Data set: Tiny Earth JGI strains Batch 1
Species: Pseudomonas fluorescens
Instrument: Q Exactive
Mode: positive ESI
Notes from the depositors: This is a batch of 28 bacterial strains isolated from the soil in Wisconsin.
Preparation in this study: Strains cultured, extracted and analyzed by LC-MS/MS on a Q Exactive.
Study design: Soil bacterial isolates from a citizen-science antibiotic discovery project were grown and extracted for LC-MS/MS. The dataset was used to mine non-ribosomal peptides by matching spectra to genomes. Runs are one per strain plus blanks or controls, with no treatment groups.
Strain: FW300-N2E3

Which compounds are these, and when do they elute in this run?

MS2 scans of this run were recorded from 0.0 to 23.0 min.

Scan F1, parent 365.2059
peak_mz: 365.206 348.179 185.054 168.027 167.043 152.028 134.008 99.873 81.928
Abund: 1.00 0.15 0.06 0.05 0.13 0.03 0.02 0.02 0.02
Fragment formulas: 348.179 C17H27NNaO5+, 185.054 C5H10N2NaO4+, 167.043 C5H8N2NaO3+. Ion C17H30N2NaO5+, likely [M+Na]+ of C17H30N2O5; structure open. Likely class: Carboxylic acids and derivatives. Retention 14.31 min.

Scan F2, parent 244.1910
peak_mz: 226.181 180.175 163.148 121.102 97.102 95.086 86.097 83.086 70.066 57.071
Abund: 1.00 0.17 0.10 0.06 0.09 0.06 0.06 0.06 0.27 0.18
Assigned ions: 226.181 C13H24NO2+, 70.066 C4H8N+, 57.071 C4H9+. Ion C13H26NO3+, likely [M+H]+ of C13H25NO3; structure open. Retention 12.48 min.
Chance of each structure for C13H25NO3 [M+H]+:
  CCCCCC=CCCCNC(CO)C(=O)O 0.27
  N-Undecanoylglycine, CCCCCCCCCCC(=O)NCC(=O)O 0.07
  other 0.66

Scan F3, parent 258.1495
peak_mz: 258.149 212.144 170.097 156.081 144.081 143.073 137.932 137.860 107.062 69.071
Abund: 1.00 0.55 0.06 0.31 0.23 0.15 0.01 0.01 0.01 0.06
Fragment formulas: 212.144 C15H18N+, 156.081 C11H10N+, 144.081 C10H10N+. Ion C16H20NO2+, likely [M+H]+ of C16H19NO2; structure open. Likely class: Carboxylic acids and derivatives. Retention 14.41 min.
Chance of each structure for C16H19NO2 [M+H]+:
  4-methyl-2-(naphthalen-2-ylamino)pentanoic acid, CC(C)CC(Nc1ccc2ccccc2c1)C(=O)O 0.16
  other 0.84

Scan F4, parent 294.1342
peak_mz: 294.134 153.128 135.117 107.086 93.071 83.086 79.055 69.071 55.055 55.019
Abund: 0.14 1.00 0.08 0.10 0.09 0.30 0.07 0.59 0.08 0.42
Assigned ions: 153.128 C10H17O+, 69.071 C5H9+. Composition C15H20NO5+; not identified further. Retention 13.70 min.

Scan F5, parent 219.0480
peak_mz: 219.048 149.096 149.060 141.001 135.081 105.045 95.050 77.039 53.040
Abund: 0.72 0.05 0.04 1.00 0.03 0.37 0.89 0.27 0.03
Fragment formulas: 141.001 C6H5O2S+, 95.050 C6H7O+, 77.039 C6H5+. Ion C12H11O2S+, likely [M+H]+ of C12H10O2S; structure open. Likely class: Benzene and substituted derivatives. Retention 12.88 min.
Chance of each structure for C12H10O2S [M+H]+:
  Diphenylsulfone, O=S(=O)(c1ccccc1)c1ccccc1 0.45
  other 0.55

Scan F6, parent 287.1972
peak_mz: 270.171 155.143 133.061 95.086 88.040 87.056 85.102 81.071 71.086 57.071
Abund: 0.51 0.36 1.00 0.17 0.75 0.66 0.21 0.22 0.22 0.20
Peaks explained: 133.061 C4H9N2O3+, 88.040 C3H6NO2+, 87.056 C3H7N2O+. Ion C14H27N2O4+, likely [M+H]+ of C14H26N2O4; structure open. Retention 13.04 min.
Chance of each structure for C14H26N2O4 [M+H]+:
  Asn-C10:0, CCCCCCCCCC(=O)NC(CC(N)=O)C(=O)O (in silico) 0.11
  2-amino-4-(decanoylamino)-4-oxobutanoic acid, CCCCCCCCCC(=O)NC(=O)CC(N)C(=O)O 0.03
  other 0.86

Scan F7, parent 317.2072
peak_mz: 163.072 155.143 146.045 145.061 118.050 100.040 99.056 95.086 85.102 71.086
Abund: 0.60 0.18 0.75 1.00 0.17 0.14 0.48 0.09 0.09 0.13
Assigned ions: 146.045 C5H8NO4+, 145.061 C5H9N2O3+. Ion C15H29N2O5+, likely [M+H]+ of C15H28N2O5; structure open. Likely class: Carboxylic acids and derivatives. Retention 12.92 min.
Chance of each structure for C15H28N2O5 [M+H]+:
  CCCCCCCCCC(=O)NC(CC(O)C(N)=O)C(=O)O (in silico) 0.15
  other 0.85

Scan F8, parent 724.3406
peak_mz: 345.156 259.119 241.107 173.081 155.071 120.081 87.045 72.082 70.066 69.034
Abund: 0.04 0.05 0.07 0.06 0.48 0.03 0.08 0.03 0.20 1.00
Assigned ions: 155.071 C8H11O3+, 69.034 C4H5O+. Ion C32H54NO17+, likely [M+NH4]+ of C32H50O17; structure open. Likely class: Carboxylic acids and derivatives. Retention 13.02 min.
Chance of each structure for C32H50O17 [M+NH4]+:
  CC(O)CC(=O)OC(C)CC(=O)OC(C)CC(=O)OC(C)CC(=O)OC(C)CC(=O)OC(C)CC(=O)OC(C)CC(=O)OC(C)CC(=O)O (in silico) 0.23
  other 0.77

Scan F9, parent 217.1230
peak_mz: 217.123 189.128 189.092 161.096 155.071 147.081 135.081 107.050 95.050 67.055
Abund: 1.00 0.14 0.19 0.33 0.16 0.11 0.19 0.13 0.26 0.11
Fragments: 161.096 C11H13O+, 95.050 C6H7O+. Composition C14H17O2+; not identified further. Retention 12.99 min.

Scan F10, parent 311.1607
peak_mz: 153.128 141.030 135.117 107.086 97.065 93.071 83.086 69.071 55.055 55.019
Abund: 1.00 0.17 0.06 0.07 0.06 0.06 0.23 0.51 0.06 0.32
Composition C15H23N2O5+; not identified further. Another ion of the same compound would help confirm this. Retention 13.73 min.

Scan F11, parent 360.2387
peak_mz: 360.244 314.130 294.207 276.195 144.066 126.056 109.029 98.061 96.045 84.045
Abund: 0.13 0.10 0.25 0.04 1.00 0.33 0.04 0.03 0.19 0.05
Fragment formulas: 294.207 C17H28NO3+, 144.066 C6H10NO3+, 126.056 C6H8NO2+, 96.045 C5H6NO+, 84.045 C4H6NO+. Composition C18H34NO6+; not identified further. Retention 14.35 min.

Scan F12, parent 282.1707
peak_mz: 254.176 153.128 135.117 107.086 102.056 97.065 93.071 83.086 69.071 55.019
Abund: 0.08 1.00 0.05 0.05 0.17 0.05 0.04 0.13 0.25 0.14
Peaks explained: 153.128 C10H17O+, 102.056 C4H8NO2+, 69.071 C5H9+. Composition C15H24NO4+; not identified further. Retention 13.26 min.

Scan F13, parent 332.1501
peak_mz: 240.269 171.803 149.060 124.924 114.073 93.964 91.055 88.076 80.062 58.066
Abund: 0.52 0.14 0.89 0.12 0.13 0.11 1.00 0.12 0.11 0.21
Composition C18H22NO5+; not identified further. Retention 13.61 min.

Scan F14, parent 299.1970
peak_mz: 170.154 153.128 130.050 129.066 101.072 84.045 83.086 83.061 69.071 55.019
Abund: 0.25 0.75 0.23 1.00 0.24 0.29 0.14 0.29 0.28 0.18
Fragments: 170.154 C10H20NO+, 153.128 C10H17O+, 129.066 C5H9N2O2+, 84.045 C4H6NO+, 83.061 C4H7N2+, 69.071 C5H9+. Ion C15H27N2O4+, likely [M+H]+ of C15H26N2O4; structure open. Likely class: Carboxylic acids and derivatives. Retention 12.83 min.

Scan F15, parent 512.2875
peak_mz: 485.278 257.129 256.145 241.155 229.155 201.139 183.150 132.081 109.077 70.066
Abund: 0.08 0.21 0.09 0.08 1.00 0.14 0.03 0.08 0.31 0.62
Main product ions: 257.129 C15H17N2O2+, 256.145 C15H18N3O+, 229.155 C11H21N2O3+, 201.139 C13H17N2+, 109.077 C6H9N2+, 70.066 C4H8N+. Ion C27H38N5O5+, likely [M+H]+ of C27H37N5O5; structure open. Retention 12.47 min.

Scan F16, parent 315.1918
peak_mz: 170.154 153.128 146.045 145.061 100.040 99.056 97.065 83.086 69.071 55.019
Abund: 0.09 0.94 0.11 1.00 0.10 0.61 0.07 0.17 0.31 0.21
Assigned ions: 153.128 C10H17O+, 145.061 C5H9N2O3+, 99.056 C4H7N2O+. Level 4: C15H26N2O5 | [M+H]+. Retention 12.36 min.

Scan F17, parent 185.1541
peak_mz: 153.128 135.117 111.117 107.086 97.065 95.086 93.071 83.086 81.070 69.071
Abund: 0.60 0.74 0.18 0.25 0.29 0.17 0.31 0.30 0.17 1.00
Assigned ions: 153.128 C10H17O+, 135.117 C10H15+, 93.071 C7H9+, 69.071 C5H9+. Composition C11H21O2+; not identified further. Retention 13.75 min.

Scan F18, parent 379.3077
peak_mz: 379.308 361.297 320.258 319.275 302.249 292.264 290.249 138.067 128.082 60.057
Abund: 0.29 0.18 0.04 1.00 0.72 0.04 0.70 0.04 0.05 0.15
Fragment formulas: 361.297 C21H37N4O+, 319.275 C20H35N2O+, 302.249 C20H32NO+, 292.264 C19H34NO+, 290.249 C19H32NO+, 128.082 C5H10N3O+. Composition C21H39N4O2+; not identified further. Retention 13.90 min.

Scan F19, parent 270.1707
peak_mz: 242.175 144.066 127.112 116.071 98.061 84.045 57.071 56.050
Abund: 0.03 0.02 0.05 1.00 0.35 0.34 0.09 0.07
Composition C14H24NO4+; not identified further. Retention 11.97 min.

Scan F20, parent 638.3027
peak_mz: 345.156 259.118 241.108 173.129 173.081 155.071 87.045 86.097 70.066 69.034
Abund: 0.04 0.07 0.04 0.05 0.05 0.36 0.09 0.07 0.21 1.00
Composition C28H48NO15+; not identified further. Likely class: Carboxylic acids and derivatives. Another ion of the same compound would help confirm this. Retention 12.53 min.

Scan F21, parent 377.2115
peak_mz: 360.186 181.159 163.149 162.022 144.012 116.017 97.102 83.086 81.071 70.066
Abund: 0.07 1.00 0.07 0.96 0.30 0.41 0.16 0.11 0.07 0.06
Main product ions: 181.159 C12H21O+, 162.022 C5H8NO3S+, 144.012 C5H6NO2S+, 116.017 C4H6NOS+, 97.102 C7H13+, 83.086 C6H11+. Ion C17H33N2O5S+, likely [M+H]+ of C17H32N2O5S; structure open. Retention 13.54 min.
Chance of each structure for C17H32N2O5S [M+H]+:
  CCCCCCCCCC(O)CC(=O)NC(CS)C(=O)NCC(=O)O (in silico) 0.10
  other 0.90

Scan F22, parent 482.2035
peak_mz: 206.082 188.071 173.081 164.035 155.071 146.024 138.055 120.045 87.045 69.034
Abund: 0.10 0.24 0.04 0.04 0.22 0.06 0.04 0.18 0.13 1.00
Fragments: 188.071 C11H10NO2+, 155.071 C8H11O3+, 120.045 C7H6NO+, 69.034 C4H5O+. Composition C23H32NO10+; not identified further. Retention 12.21 min.

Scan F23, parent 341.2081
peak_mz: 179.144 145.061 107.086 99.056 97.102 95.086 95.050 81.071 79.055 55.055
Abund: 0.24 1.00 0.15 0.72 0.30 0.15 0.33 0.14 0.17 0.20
Peaks explained: 179.144 C12H19O+, 145.061 C5H9N2O3+, 99.056 C4H7N2O+, 97.102 C7H13+, 95.050 C6H7O+, 55.055 C4H7+. Ion C17H29N2O5+, likely [M+H]+ of C17H28N2O5; structure open. Retention 13.64 min.

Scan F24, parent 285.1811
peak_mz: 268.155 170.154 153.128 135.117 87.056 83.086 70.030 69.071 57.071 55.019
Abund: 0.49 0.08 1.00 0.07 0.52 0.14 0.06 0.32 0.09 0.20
Ion C14H25N2O4+, likely [M+H]+ of C14H24N2O4; structure open. Retention 12.64 min.

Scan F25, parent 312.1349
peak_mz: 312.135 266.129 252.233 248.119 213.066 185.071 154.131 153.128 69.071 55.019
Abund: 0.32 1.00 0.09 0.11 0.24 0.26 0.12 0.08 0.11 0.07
Assigned ions: 266.129 C16H16N3O+, 185.071 C11H9N2O+. Ion C17H18N3O3+, likely [M+H]+ of C17H17N3O3; structure open. Retention 13.89 min.
Chance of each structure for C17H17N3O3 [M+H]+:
  CC(C)C(NC(=O)c1cc2c(cn1)[nH]c1ccccc12)C(=O)O 0.31
  CC(C)C(NC(=O)c1nccc2c1[nH]c1ccccc12)C(=O)O (in silico) 0.09
  other 0.60

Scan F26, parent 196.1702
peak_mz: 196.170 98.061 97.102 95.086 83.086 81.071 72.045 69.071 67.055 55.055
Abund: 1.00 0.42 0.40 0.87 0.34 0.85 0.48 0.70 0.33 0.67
Fragment formulas: 95.086 C7H11+, 81.071 C6H9+, 69.071 C5H9+. Composition C12H22NO+; not identified further. Retention 14.11 min.

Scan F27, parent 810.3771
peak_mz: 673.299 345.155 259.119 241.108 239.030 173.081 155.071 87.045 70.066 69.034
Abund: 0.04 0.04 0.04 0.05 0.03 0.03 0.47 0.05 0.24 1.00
Main product ions: 241.108 C12H17O5+, 155.071 C8H11O3+, 87.045 C4H7O2+, 69.034 C4H5O+. Composition C36H60NO19+; not identified further. Retention 13.44 min.

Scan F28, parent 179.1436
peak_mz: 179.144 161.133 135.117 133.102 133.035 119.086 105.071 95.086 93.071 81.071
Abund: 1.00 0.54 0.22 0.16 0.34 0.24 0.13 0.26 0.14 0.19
Fragments: 161.133 C12H17+, 135.117 C10H15+, 133.102 C10H13+, 119.086 C9H11+, 95.086 C7H11+, 81.071 C6H9+. Composition C12H19O+; not identified further. Retention 13.97 min.

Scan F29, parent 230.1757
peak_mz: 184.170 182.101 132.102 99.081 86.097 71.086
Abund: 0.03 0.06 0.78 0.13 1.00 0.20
Fragments: 132.102 C6H14NO2+, 99.081 C6H11O+, 86.097 C5H12N+, 71.086 C5H11+. Ion C12H24NO3+, likely [M+H]+ of C12H23NO3; structure open. Likely class: Carboxylic acids and derivatives. Retention 12.18 min.

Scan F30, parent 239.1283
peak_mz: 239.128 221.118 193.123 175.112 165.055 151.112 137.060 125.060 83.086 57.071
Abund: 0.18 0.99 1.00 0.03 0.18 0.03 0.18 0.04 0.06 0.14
Peaks explained: 221.118 C13H17O3+, 193.123 C12H17O2+, 165.055 C9H9O3+, 137.060 C8H9O2+. Ion C13H19O4+, likely [M+H]+ of C13H18O4; structure open. Retention 14.08 min.

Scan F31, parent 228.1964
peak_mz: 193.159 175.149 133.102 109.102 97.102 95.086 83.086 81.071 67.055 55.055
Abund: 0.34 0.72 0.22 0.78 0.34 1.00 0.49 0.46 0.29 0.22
Fragment formulas: 175.149 C13H19+, 109.102 C8H13+, 95.086 C7H11+, 83.086 C6H11+. Composition C13H26NO2+; not identified further. Retention 12.54 min.

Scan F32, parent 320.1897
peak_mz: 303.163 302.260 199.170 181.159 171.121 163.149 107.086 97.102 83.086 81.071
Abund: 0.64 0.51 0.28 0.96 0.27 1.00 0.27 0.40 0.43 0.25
Main product ions: 181.159 C12H21O+, 163.149 C12H19+. Composition C15H30NO4S+; not identified further. Likely class: Carboxylic acids and derivatives. Retention 14.14 min.

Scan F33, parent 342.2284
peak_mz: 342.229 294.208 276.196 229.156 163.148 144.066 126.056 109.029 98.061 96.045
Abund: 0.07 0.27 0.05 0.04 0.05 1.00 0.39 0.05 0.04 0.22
Main product ions: 294.208 C17H28NO3+, 144.066 C6H10NO3+, 126.056 C6H8NO2+, 96.045 C5H6NO+. Composition C18H32NO5+; not identified further. Retention 14.25 min.

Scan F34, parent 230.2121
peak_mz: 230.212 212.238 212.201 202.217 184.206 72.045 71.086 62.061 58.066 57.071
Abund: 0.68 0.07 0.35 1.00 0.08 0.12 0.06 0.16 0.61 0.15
Main product ions: 212.201 C13H26NO+, 202.217 C12H28NO+, 62.061 C2H8NO+, 58.066 C3H8N+. Ion C13H28NO2+, likely [M+H]+ of C13H27NO2; structure open. Retention 14.42 min.

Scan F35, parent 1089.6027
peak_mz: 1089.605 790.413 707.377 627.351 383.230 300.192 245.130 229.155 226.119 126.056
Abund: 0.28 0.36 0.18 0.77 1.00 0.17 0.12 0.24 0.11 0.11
Fragment formulas: 300.192 C14H26N3O4+, 245.130 C14H17N2O2+, 229.155 C11H21N2O3+, 126.056 C6H8NO2+. Ion C55H81N10O13+, likely [M+H]+ of C55H80N10O13; structure open. Retention 12.25 min.

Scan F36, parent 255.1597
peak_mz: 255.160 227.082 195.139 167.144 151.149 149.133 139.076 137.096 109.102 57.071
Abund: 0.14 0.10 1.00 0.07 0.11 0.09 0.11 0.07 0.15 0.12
Fragment formulas: 195.139 C12H19O2+, 151.149 C11H19+, 109.102 C8H13+, 57.071 C4H9+. Composition C14H23O4+; not identified further. Retention 12.13 min.
